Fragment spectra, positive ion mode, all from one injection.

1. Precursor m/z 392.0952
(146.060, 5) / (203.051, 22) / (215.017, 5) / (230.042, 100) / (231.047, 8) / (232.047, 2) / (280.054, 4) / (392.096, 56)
Likely formula C16H19NO9 ([M+Na]+, ion C16H19NNaO9+). Eluted at 36 s.
Structure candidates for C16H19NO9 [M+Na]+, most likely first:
  O=C(O)CC1(OC2OC(CO)C(O)C(O)C2O)C(=O)Nc2ccccc21 0.16
  something else 0.84
Assigned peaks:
  m/z 146.060 C9H8NO+
  m/z 215.017 C6H8NaO7+
  m/z 230.042 C10H9NNaO4+
  m/z 392.096 precursor

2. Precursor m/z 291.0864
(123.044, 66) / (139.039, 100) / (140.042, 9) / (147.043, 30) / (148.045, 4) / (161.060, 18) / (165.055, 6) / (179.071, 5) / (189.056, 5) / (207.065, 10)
Level 2: epicatechin | C15H14O6 | [M+H]+ | Oc1cc(O)c2c(c1)OC(c1ccc(O)c(O)c1)C(O)C2 Could also be 3`,4,4`,5,7-Pentahydroxyflavan (Oc1cc(O)c2c(c1)OC(c1ccc(O)c(O)c1)CC2O). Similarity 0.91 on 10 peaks. Eluted at 104 s.
Assigned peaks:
  m/z 123.044 C7H7O2+
  m/z 139.039 C7H7O3+
  m/z 161.060 C10H9O2+
  m/z 165.055 C9H9O3+
  m/z 179.071 C10H11O3+
  m/z 207.065 C11H11O4+ loss of C4H4O2

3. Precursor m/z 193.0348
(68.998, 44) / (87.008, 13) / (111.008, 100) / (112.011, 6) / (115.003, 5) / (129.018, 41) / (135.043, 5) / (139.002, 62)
[M+H]+ of Citric acid (C6H8O7); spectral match. O=C(O)CC(O)(CC(=O)O)C(=O)O. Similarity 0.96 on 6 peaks. Eluted at 22 s.
Assigned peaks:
  m/z 68.998 C3HO2+
  m/z 87.008 C3H3O3+
  m/z 111.008 C5H3O3+ loss of CH6O4
  m/z 115.003 C4H3O4+ loss of C2H6O3
  m/z 129.018 C5H5O4+ loss of CH2O2 + H2O

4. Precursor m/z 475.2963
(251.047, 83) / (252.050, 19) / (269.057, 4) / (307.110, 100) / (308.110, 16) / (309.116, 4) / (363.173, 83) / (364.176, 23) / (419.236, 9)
Likely formula C28H43O4P ([M+H]+, ion C28H44O4P+). Eluted at 504 s.
Structure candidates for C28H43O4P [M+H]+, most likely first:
  bis(2,4-ditert-butylphenyl) hydrogen phosphate, CC(C)(C)c1ccc(OP(=O)(O)Oc2ccc(C(C)(C)C)cc2C(C)(C)C)c(C(C)(C)C)c1 0.30
  bis(2,6-ditert-butylphenyl) hydrogen phosphate, CC(C)(C)c1cccc(C(C)(C)C)c1OP(=O)(O)Oc1c(C(C)(C)C)cccc1C(C)(C)C 0.07
  CC(C)(C)CC(C)(C)c1ccc(OP(=O)(O)Oc2ccc(C(C)(C)CC(C)(C)C)cc2)cc1 0.04
  bis(3,5-ditert-butylphenyl) hydrogen phosphate, CC(C)(C)c1cc(OP(=O)(O)Oc2cc(C(C)(C)C)cc(C(C)(C)C)c2)cc(C(C)(C)C)c1 0.03
  something else 0.56
Assigned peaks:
  m/z 251.047 C12H12O4P+
  m/z 307.110 C16H20O4P+
  m/z 363.173 C20H28O4P+
  m/z 419.236 C24H36O4P+ loss of C4H8

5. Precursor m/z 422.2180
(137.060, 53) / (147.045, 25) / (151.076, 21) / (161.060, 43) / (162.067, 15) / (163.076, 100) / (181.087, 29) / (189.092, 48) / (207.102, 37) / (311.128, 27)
Likely formula C22H28O7 ([M+NH4]+, ion C22H32NO7+). Eluted at 206 s.
Assigned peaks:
  m/z 137.060 C8H9O2+
  m/z 147.045 C9H7O2+
  m/z 151.076 C9H11O2+
  m/z 161.060 C10H9O2+
  m/z 162.067 C10H10O2+•
  m/z 163.076 C10H11O2+
  m/z 181.087 C10H13O3+
  m/z 189.092 C12H13O2+
  m/z 207.102 C12H15O3+
  m/z 311.128 C19H19O4+

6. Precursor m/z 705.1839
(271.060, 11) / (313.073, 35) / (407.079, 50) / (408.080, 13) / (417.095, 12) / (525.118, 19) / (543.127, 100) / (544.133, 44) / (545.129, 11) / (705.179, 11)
Ion formula C36H33O15+; adduct and structure open. Eluted at 190 s.
Structure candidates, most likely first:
  OCC1OC(Oc2cc3c(O)cc(O)c(C4c5c(O)cc(O)cc5OC(c5ccc(O)cc5)C4O)c3[o+]c2-c2ccc(O)cc2)C(O)C(O)C1O as [M]+ 0.30
  Diinsinin, O=C1CC(c2ccc(O)cc2)Oc2c1c(O)cc1c2C2CC(c3ccc(O)c(O)c3)(Oc3cc(OC4OC(CO)C(O)C(O)C4O)cc(O)c32)O1 as [M+H]+ 0.03
  something else 0.67
Assigned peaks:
  m/z 271.060 C15H11O5+
  m/z 313.073 C17H13O6+
  m/z 407.079 C22H15O8+
  m/z 417.095 C24H17O7+
  m/z 525.118 C30H21O9+
  m/z 543.127 C30H23O10+
  m/z 705.179 precursor

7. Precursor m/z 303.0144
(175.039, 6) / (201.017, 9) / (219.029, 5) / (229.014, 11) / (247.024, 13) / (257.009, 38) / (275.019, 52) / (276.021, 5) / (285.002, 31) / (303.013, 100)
Level 2: Ellagic acid | C14H6O8 | [M+H]+ | O=c1oc2c(O)c(O)cc3c(=O)oc4c(O)c(O)cc1c4c23. Eluted at 219 s.
Assigned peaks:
  m/z 219.029 C11H7O5+ loss of C3O3
  m/z 247.024 C12H7O6+ loss of C2O2
  m/z 275.019 C13H7O7+ loss of CO
  m/z 303.013 precursor

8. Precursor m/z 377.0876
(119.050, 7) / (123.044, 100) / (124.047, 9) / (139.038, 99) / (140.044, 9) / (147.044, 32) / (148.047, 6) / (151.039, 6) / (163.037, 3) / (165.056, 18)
Likely formula C18H16O9 ([M+H]+, ion C18H17O9+). Eluted at 215 s.
Structure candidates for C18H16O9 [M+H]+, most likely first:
  O=C(O)CC(=O)OC1Cc2c(O)cc(O)cc2OC1c1ccc(O)c(O)c1 (in silico) 0.18
  something else 0.82
Assigned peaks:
  m/z 119.050 C8H7O+
  m/z 123.044 C7H7O2+
  m/z 139.038 C7H7O3+
  m/z 147.044 C9H7O2+
  m/z 151.039 C8H7O3+
  m/z 165.056 C9H9O3+

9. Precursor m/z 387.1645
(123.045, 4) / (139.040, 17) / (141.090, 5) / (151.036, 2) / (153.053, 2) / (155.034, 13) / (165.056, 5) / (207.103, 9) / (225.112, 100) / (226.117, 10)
Likely formula C18H26O9 ([M+H]+, ion C18H27O9+). Likely class: Organooxygen compounds. Eluted at 306 s.
Assigned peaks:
  m/z 139.040 C7H7O3+
  m/z 155.034 C7H7O4+
  m/z 207.103 C12H15O3+
  m/z 225.112 C12H17O4+

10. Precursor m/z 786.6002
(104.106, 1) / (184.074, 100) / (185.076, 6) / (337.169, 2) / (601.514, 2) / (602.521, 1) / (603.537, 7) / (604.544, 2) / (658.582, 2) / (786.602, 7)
Lipid: PC 36:2 (C44H84NO8P, [M+H]+). Eluted at 607 s.
Assigned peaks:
  m/z 184.074 C5H15NO4P+
  m/z 603.537 C39H71O4+
  m/z 786.602 precursor

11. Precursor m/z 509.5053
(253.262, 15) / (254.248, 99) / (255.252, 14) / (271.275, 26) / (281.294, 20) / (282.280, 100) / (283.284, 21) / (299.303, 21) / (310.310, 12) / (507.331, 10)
Likely formula C32H64N2O2 ([M+H]+, ion C32H65N2O2+). Eluted at 670 s.
Structure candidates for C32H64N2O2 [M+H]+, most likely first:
  N-[2-(tetradecanoylamino)ethyl]hexadecanamide, CCCCCCCCCCCCCCCC(=O)NCCNC(=O)CCCCCCCCCCCCC 0.50
  something else 0.50
Assigned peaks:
  m/z 254.248 C16H32NO+
  m/z 271.275 C16H35N2O+
  m/z 281.294 C18H37N2+
  m/z 282.280 C18H36NO+
  m/z 310.310 C20H40NO+

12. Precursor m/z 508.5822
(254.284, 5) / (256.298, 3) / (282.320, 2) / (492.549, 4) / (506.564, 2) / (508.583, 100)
Ion formula C35H74N+; adduct and structure open. Likely class: Organonitrogen compounds. Eluted at 766 s.
Structure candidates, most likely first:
  dodecyl-ethyl-octadecyl-propylazanium, CCCCCCCCCCCCCCCCCC[N+](CC)(CCC)CCCCCCCCCCCC as [M]+ 0.07
  N-hexadecyl-N-methyloctadecan-1-amine, CCCCCCCCCCCCCCCCCCN(C)CCCCCCCCCCCCCCCC as [M+H]+ 0.05
  dimethyl-octadecyl-pentadecylazanium, CCCCCCCCCCCCCCCCCC[N+](C)(C)CCCCCCCCCCCCCCC as [M]+ 0.05
  trioctyl(undecyl)azanium, CCCCCCCCCCC[N+](CCCCCCCC)(CCCCCCCC)CCCCCCCC as [M]+ 0.03
  something else 0.80
Assigned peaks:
  m/z 254.284 C17H36N+
  m/z 492.549 C34H70N+ loss of CH4
  m/z 508.583 precursor

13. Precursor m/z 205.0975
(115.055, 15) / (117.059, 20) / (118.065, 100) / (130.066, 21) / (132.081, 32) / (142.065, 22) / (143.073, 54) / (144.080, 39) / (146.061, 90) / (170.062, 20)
[M+H]+, C11H12N2O2, [nH]1cc(CC(N)C(=O)O)c2ccccc12, Tryptophan [level 2]. Eluted at 59 s.
Assigned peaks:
  m/z 115.055 C9H7+ loss of C2H6N2O2
  m/z 118.065 C8H8N+ loss of C3H5NO2
  m/z 130.066 C9H8N+ indolylmethyl (quinolinium)
  m/z 132.081 C9H10N+ loss of C2H3NO2
  m/z 142.065 C10H8N+ loss of CH5NO2
  m/z 143.073 C10H9N+•
  m/z 144.080 C10H10N+ loss of CH3NO2
  m/z 146.061 C9H8NO+ loss of C2H5NO

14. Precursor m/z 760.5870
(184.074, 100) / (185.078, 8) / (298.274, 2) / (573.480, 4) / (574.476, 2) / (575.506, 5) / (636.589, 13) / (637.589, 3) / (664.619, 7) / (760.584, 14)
Lipid: PC 34:1 (C42H82NO8P, [M+H]+). Eluted at 549 s.
Assigned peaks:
  m/z 184.074 C5H15NO4P+
  m/z 575.506 C37H67O4+
  m/z 636.589 C40H78NO4+
  m/z 760.584 precursor

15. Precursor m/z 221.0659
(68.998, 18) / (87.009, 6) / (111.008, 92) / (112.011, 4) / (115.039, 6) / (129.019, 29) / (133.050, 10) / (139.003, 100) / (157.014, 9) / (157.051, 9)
Likely formula C8H12O7 ([M+H]+, ion C8H13O7+). Eluted at 54 s.
Structure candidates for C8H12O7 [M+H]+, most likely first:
  2-(2-ethoxy-2-oxoethyl)-2-hydroxybutanedioic acid, CCOC(=O)CC(O)(CC(=O)O)C(=O)O 0.40
  Citronensauredimethylester, COC(=O)CC(O)(CC(=O)OC)C(=O)O 0.04
  3-ethoxycarbonyl-3-hydroxypentanedioic acid, CCOC(=O)C(O)(CC(=O)O)CC(=O)O 0.03
  something else 0.53
Assigned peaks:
  m/z 68.998 C3HO2+
  m/z 111.008 C5H3O3+
  m/z 115.039 C5H7O3+
  m/z 129.019 C5H5O4+ loss of C3H8O3
  m/z 133.050 C5H9O4+ loss of C3H4O3
  m/z 157.014 C6H5O5+ loss of C2H8O2

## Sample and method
Source given for the study: food metagenome
Acquired on: maXis
Study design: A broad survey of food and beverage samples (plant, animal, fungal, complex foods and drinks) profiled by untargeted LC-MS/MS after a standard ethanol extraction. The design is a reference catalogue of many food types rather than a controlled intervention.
Extract: ethanol-water (19:1)
Material: Strawberries_raw
Setting: solid material, frozen
Food category: food_source_plant
Method: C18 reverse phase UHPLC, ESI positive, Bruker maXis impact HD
Project: GFOP - Food - Beverage - Data set 1
